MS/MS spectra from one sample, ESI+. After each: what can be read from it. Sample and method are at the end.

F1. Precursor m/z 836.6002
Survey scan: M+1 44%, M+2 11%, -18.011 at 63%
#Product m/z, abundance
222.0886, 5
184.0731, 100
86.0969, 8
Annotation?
Not annotated. Retention time: 820 s. Collision energy 30.

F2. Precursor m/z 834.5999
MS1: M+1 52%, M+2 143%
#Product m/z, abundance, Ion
184.0731, 100, C5H15NO4P+
124.9998, 4, C2H6O4P+
86.0969, 10, C5H12N+
Identity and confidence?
[M+H]+ of PC 40:6, C48H84NO8P. Retention time: 821 s. Collision energy 30.

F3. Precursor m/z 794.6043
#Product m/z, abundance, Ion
184.0731, 100, C5H15NO4P+
124.9999, 4, C2H6O4P+
86.0969, 10, C5H12N+
Which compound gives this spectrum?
C46H85NO7P+; most likely C46H84NO7P as [M+H]+. No structure assigned. Likely class: Glycerophospholipids. Retention time: 827 s. Collision energy 30.

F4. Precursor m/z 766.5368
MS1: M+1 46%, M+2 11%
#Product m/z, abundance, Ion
626.5215, 100, 
625.5200, 5, C41H69O4+ (loss of C2H8NO4P)
340.2923, 20, 
339.2888, 19, 
184.0731, 33, C5H15NO4P+
135.1165, 4, C10H15+
133.1012, 4, C10H13+
121.1012, 7, C9H13+
119.0857, 7, C9H11+
109.1014, 6, C8H13+
107.0858, 4, C8H11+
105.0703, 6, C8H9+
97.1016, 5, C7H13+
95.0859, 15, C7H11+
93.0703, 9, C7H9+
91.0547, 8, C7H7+
86.0972, 5, C5H12N+
83.0860, 9, C6H11+
81.0705, 14, C6H9+
79.0548, 6, C6H7+
69.0706, 11, C5H9+
67.0549, 13, C5H7+
57.0707, 4, C4H9+
55.0550, 4, C4H7+
Annotation?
[M+H]+ of PE 38:5, C43H76NO8P. Retention time: 815 s. Collision energy 30.

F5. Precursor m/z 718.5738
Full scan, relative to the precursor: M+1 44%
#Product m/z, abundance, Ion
718.5722, 5, C40H81NO7P+ precursor
184.0731, 100, C5H15NO4P+
124.9998, 4, C2H6O4P+
86.0969, 10, C5H12N+
What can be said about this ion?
[M+H]+ of PC O-32:1, C40H80NO7P (rule-based lipid annotation). Only the total of carbons and double bonds is known. Retention time: 820 s. Collision energy 30.

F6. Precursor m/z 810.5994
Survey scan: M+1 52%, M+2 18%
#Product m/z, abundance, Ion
810.5995, 4, C46H85NO8P+ precursor
184.0731, 100, C5H15NO4P+
86.0969, 8, C5H12N+
Which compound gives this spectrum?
C46H85NO8P+; most likely C46H84NO8P as [M+H]+. No structure assigned. Retention time: 828 s. Collision energy 30.

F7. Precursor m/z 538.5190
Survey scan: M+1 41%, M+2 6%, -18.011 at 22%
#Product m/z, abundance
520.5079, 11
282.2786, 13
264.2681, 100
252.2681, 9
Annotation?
[M+H]+ of Cer 18:1;O2/16:0, C34H67NO3 (rule-based lipid annotation). Double-bond positions are not determined. Retention time: 819 s. Collision energy 30.

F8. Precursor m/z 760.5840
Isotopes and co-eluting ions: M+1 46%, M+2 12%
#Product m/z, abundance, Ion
760.5826, 6, C42H83NO8P+ precursor
314.3047, 16, 
184.0731, 100, C5H15NO4P+
86.0969, 6, C5H12N+
62.0244, 5, CH4NO2+
What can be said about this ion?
Fragments are those of a phosphatidylcholine. Mass fits PC 34:1, C42H82NO8P, as [M+H]+. Sum composition; the individual chains are not resolved. Retention time: 824 s. Collision energy 30.

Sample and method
Organism or sample type: Mus musculus
Mass spectrometer: Thermo Q Exactive Plus Orbitrap
Method: positive ionization, reversed phase lipidomics
Material: Neuro2A cells
Strain: N2A Piezo1 knockout cell line
Time: 48 hours after transfection
This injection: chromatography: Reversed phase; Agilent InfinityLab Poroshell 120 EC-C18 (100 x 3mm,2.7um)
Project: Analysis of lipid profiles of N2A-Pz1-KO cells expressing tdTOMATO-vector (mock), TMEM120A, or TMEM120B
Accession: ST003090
